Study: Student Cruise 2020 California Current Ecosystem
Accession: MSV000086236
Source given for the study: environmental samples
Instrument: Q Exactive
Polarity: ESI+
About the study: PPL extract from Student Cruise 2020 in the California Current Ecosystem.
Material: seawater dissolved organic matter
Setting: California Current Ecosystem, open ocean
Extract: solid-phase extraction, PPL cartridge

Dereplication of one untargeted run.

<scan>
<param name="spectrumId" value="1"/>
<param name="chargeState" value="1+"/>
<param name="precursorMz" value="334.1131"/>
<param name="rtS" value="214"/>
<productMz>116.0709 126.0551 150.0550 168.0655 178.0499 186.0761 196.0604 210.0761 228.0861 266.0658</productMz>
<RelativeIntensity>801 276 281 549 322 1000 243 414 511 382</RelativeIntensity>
<assignment>"C5H10NO2+" "C6H8NO2+" "C8H8NO2+ (loss of C5H12O7)" "C8H10NO3+ (loss of C5H10O6)" "C9H8NO3+ (loss of C4H12O6)" "C8H12NO4+ (loss of C5H8O5)" "C9H10NO4+ (loss of C4H10O5)" "C10H12NO4+ (loss of C3H8O5)" "" "C12H12NO6+ (loss of CH8O3)"</assignment>
</scan>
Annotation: Ion formula probably C13H20NO9+. (p = 0.88)

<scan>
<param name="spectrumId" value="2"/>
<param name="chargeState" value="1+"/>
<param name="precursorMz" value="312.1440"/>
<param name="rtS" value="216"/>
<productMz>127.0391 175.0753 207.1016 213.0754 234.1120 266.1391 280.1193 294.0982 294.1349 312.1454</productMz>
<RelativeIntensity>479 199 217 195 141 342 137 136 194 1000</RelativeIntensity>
<assignment>"C6H7O3+ (loss of C9H15NO3)" "C11H11O2+ (loss of C4H11NO4)" "C12H15O3+ (loss of C3H7NO3)" "C10H13O5+ (loss of C5H9NO)" "" "C14H20NO4+ (loss of CH2O2)" "C14H18NO5+ (loss of CH4O)" "" "C15H20NO5+ (loss of H2O)" "C15H22NO6+ (precursor)"</assignment>
</scan>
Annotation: Likely formula C15H21NO6 ([M+H]+, ion C15H22NO6+). (p = 0.79).
Candidates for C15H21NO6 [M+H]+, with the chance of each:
  Domoic acid, CC(=CC=CC(C)C(=O)O)C1CNC(C(=O)O)C1CC(=O)O, p=0.16
  other, p=0.84

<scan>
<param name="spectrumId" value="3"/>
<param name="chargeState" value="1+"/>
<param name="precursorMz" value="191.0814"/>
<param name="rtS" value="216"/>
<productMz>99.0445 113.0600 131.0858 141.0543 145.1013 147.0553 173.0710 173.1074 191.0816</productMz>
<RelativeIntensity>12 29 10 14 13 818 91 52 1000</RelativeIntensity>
<assignment>"" "" "" "" "" "C8H7N2O+ (loss of C2H4O)" "C10H9N2O+ (loss of H2O)" "" "C10H11N2O2+ (precursor)"</assignment>
</scan>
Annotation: Composition C10H11N2O2+; not identified further. (p = 1.00)

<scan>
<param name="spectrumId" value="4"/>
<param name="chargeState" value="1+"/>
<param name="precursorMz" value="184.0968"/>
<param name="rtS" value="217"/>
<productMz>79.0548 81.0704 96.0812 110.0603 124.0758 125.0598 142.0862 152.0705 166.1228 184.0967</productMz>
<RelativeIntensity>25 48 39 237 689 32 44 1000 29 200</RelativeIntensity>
<assignment>"" "C6H9+ (loss of C3H5NO3)" "" "C6H8NO+ (loss of C3H6O2)" "C7H10NO+ (loss of C2H4O2)" "" "C7H12NO2+ (loss of C2H2O)" "C8H10NO2+ (loss of CH4O)" "" "C9H14NO3+ (precursor)"</assignment>
</scan>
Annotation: Likely formula C9H13NO3 ([M+H]+, ion C9H14NO3+). (p = 0.82)

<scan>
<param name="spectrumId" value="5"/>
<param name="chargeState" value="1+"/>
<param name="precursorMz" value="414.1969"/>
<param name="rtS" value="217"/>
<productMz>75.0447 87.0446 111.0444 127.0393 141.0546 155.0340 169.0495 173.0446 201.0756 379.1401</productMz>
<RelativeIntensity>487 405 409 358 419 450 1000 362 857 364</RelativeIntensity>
<assignment>"C3H7O2+" "C4H7O2+" "C6H7O2+" "C6H7O3+" "C7H9O3+" "C7H7O4+" "C8H9O4+" "C7H9O5+" "C9H13O5+" ""</assignment>
</scan>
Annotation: Likely formula C16H28O11 ([M+NH4]+, ion C16H32NO11+). Likely class: Organooxygen compounds. (p = 0.93)

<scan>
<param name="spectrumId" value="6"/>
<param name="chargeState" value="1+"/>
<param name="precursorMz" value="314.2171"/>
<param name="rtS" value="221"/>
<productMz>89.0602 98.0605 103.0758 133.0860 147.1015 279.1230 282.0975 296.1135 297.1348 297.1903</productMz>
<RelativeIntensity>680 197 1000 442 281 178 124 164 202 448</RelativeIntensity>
<assignment>"C4H9O2+" "" "C5H11O2+" "C6H13O3+ (loss of C7H19NO4)" "C7H15O3+ (loss of C6H17NO4)" "" "" "" "" ""</assignment>
</scan>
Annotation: Likely formula C13H28O7 ([M+NH4]+, ion C13H32NO7+). (p = 0.97).
Candidates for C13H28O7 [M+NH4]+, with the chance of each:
  hexaethylene glycol monomethyl ether, COCCOCCOCCOCCOCCOCCO, p=0.46
  other, p=0.54

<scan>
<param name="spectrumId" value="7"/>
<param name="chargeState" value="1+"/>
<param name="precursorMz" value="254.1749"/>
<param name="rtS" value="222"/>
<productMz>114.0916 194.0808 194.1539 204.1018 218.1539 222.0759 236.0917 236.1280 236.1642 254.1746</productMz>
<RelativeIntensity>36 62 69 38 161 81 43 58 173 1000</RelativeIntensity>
<assignment>"C6H12NO+ (loss of C8H12O2)" "" "C12H20NO+ (loss of C2H4O2)" "" "C14H20NO+ (loss of 2 H2O)" "" "" "" "C14H22NO2+ (loss of H2O)" "C14H24NO3+ (precursor)"</assignment>
</scan>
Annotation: Composition C14H24NO3+; not identified further. (p = 0.99)

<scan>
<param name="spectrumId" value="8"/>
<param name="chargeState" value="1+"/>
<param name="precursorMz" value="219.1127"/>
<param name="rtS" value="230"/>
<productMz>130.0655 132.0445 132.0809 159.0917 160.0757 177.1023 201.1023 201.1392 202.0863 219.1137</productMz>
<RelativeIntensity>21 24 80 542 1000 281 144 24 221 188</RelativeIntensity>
<assignment>"" "" "C9H10N+ (loss of C3H5NO2)" "C10H11N2+ (loss of C2H4O2)" "C10H10NO+ (loss of C2H5NO)" "C10H13N2O+ (loss of C2H2O)" "C12H13N2O+ (loss of H2O)" "" "C12H12NO2+ (loss of NH3)" "C12H15N2O2+ (precursor)"</assignment>
</scan>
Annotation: Likely formula C12H14N2O2 ([M+H]+, ion C12H15N2O2+). Likely class: Indoles and derivatives. (p = 0.99).
Candidates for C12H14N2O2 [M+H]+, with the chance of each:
  N-Acetylserotonin, CC(=O)NCCc1c[nH]c2ccc(O)cc12, p=0.11
  3a-acetoxyl-1,2,3,3a,8,8a-hexahydropyrrolo-[2,3-b]indol, CC(=O)OC12CCNC1Nc1ccccc12, p=0.03
  other, p=0.86

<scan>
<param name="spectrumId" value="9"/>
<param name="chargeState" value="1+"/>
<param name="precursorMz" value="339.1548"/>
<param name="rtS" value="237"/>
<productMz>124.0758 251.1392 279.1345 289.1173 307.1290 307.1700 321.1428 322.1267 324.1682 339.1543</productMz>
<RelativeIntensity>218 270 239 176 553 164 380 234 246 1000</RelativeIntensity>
<assignment>"C7H10NO+" "C13H19N2O3+ (loss of C3H4O3)" "C14H19N2O4+ (loss of C2H4O2)" "" "C15H19N2O5+ (loss of CH4O)" "" "" "" "" "C16H23N2O6+ (precursor)"</assignment>
</scan>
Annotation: Composition C16H23N2O6+; not identified further. Another ion of the same compound would help confirm this. (p = 0.97)

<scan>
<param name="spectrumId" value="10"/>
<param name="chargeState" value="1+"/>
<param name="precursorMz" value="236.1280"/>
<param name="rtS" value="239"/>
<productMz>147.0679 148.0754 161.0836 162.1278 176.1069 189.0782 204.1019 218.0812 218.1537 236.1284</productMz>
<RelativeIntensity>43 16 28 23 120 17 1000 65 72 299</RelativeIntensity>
<assignment>"" "" "" "" "C11H14NO+ (loss of C2H4O2)" "" "C12H14NO2+ (loss of CH4O)" "" "" "C13H18NO3+ (precursor)"</assignment>
</scan>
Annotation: Likely formula C13H17NO3 ([M+H]+, ion C13H18NO3+). (p = 0.88)

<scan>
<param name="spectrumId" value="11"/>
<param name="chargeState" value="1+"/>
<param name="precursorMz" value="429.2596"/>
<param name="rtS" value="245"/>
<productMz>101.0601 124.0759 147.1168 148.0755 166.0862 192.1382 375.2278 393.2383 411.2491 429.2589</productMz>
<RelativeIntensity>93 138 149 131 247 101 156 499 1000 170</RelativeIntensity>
<assignment>"C5H9O2+" "C7H10NO+" "C11H15+" "C9H10NO+" "C9H12NO2+" "C12H18NO+" "C21H31N2O4+ (loss of 3 H2O)" "C21H33N2O5+ (loss of 2 H2O)" "C21H35N2O6+ (loss of H2O)" "C21H37N2O7+ (precursor)"</assignment>
</scan>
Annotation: Likely formula C21H36N2O7 ([M+H]+, ion C21H37N2O7+). (p = 0.96)

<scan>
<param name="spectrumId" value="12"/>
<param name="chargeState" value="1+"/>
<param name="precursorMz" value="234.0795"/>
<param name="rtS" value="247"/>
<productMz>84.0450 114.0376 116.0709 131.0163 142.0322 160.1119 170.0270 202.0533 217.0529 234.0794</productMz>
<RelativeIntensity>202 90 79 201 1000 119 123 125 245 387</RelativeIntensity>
<assignment>"C4H6NO+ (loss of C5H10O3S)" "C5H8NS+ (loss of C4H8O4)" "C5H10NO2+ (loss of C4H6O2S)" "C5H7O2S+ (loss of C4H9NO2)" "C6H8NOS+ (loss of C3H8O3)" "" "C7H8NO2S+ (loss of C2H8O2)" "C8H12NO3S+ (loss of CH4O)" "C9H13O4S+ (loss of NH3)" "C9H16NO4S+ (precursor)"</assignment>
</scan>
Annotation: Composition C9H16NO4S+; not identified further. Likely class: Carboxylic acids and derivatives. (p = 0.97)

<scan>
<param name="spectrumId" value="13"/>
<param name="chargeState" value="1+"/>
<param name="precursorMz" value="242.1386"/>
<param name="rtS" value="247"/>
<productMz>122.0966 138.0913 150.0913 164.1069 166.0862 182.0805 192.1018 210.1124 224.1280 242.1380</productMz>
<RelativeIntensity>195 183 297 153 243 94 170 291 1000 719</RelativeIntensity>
<assignment>"C8H12N+ (loss of C4H8O4)" "C8H12NO+ (loss of C4H8O3)" "C9H12NO+ (loss of C3H8O3)" "C10H14NO+ (loss of C2H6O3)" "C9H12NO2+ (loss of C3H8O2)" "" "C11H14NO2+ (loss of CH6O2)" "C11H16NO3+ (loss of CH4O)" "C12H18NO3+ (loss of H2O)" "C12H20NO4+ (precursor)"</assignment>
</scan>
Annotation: Likely formula C12H19NO4 ([M+H]+, ion C12H20NO4+). (p = 0.90)

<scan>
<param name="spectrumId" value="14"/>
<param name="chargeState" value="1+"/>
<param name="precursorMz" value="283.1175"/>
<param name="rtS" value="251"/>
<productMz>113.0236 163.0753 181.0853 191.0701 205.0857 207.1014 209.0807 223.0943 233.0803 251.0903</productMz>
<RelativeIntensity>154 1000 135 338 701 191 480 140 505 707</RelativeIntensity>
<assignment>"C5H5O3+ (loss of C9H14O3)" "C10H11O2+ (loss of C4H8O4)" "" "C11H11O3+ (loss of C3H8O3)" "C12H13O3+ (loss of C2H6O3)" "C12H15O3+ (loss of C2H4O3)" "C11H13O4+ (loss of C3H6O2)" "" "" ""</assignment>
</scan>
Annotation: Composition C14H19O6+; not identified further. (p = 1.00)

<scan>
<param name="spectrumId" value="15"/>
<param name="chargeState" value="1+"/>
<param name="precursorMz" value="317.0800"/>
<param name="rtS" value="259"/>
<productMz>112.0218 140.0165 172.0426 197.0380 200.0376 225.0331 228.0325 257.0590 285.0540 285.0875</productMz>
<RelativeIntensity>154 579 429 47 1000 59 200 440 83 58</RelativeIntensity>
<assignment>"C5H6NS+" "C6H6NOS+ (loss of C6H11NO5)" "C7H10NO2S+ (loss of C5H7NO4)" "C8H9N2O2S+ (loss of C4H8O4)" "C8H10NO3S+ (loss of C4H7NO3)" "C9H9N2O3S+ (loss of C3H8O3)" "C9H10NO4S+ (loss of C3H7NO2)" "C10H13N2O4S+ (loss of C2H4O2)" "C11H13N2O5S+ (loss of CH4O)" ""</assignment>
</scan>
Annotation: Likely formula C12H16N2O6S ([M+H]+, ion C12H17N2O6S+). (p = 0.97).
Candidates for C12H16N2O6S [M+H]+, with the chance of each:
  COC(=O)CNC(=O)C1CSC2(C(=O)OC)CCC(=O)N12 (in silico), p=0.11
  other, p=0.89

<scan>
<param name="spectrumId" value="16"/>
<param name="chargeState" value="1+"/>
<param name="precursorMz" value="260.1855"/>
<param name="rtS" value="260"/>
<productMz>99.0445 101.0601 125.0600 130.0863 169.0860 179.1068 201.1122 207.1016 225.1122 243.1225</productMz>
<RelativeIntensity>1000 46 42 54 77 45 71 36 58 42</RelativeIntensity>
<assignment>"C5H7O2+ (loss of C8H19NO2)" "C5H9O2+ (loss of C8H17NO2)" "C7H9O2+ (loss of C6H17NO2)" "C6H12NO2+ (loss of C7H14O2)" "" "C11H15O2+ (loss of C2H11NO2)" "C10H17O4+ (loss of C3H9N)" "" "" ""</assignment>
</scan>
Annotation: Composition C13H26NO4+; not identified further. (p = 0.91)

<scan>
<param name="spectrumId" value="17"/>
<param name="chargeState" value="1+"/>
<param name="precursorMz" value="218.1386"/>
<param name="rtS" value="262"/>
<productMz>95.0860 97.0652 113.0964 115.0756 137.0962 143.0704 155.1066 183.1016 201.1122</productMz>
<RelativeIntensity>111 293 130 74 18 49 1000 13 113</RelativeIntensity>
<assignment>"C7H11+ (loss of C3H9NO4)" "C6H9O+ (loss of C4H11NO3)" "C7H13O+ (loss of C3H7NO3)" "C6H11O2+ (loss of C4H9NO2)" "" "C7H11O3+ (loss of C3H9NO)" "C9H15O2+ (loss of CH5NO2)" "" "C10H17O4+ (loss of NH3)"</assignment>
</scan>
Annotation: Composition C10H20NO4+; not identified further. (p = 1.00)

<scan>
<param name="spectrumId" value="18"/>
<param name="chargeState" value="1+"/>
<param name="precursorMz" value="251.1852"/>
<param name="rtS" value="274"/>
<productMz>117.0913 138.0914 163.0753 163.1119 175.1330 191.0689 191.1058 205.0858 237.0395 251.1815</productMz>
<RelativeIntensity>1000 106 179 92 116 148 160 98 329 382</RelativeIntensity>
<assignment>"C6H13O2+ (loss of C6H14O3)" "" "" "C11H15O+ (loss of CH12O4)" "C9H19O3+ (loss of C3H8O2)" "" "" "" "" ""</assignment>
</scan>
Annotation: Likely formula C12H26O5 ([M+H]+, ion C12H27O5+). (p = 0.95)

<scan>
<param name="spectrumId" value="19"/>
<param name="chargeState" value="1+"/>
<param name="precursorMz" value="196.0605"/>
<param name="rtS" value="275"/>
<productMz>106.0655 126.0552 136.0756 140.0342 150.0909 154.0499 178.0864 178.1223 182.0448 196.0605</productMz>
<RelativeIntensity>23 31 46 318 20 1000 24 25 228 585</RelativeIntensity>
<assignment>"" "" "" "C6H6NO3+ (loss of C3H4O)" "" "C7H8NO3+ (loss of C2H2O)" "" "" "C8H8NO4+ (loss of CH2)" "C9H10NO4+ (precursor)"</assignment>
</scan>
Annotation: Composition C9H10NO4+; not identified further. Likely class: Pyridines and derivatives. (p = 1.00)

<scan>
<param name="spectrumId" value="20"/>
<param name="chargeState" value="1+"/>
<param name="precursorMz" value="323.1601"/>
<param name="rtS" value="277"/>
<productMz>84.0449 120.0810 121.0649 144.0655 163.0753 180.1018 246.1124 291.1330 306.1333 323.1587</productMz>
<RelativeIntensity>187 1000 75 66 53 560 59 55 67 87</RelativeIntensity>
<assignment>"" "C8H10N+" "C8H9O+" "C6H10NO3+ (loss of C10H13NO2)" "C10H11O2+ (loss of C6H12N2O3)" "C10H14NO2+ (loss of C6H9NO3)" "" "" "" "C16H23N2O5+ (precursor)"</assignment>
</scan>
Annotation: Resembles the [M+H]+ spectrum of 3-hydroxypentanoyl phenylalanine (CCC(O)CC(=O)NC(Cc1ccccc1)C(=O)O, m/z 266.1387); the precursor differs by +C2H3NO. Ion C16H23N2O5+, neutral C16H22N2O5. The formula is firmer than the structure.
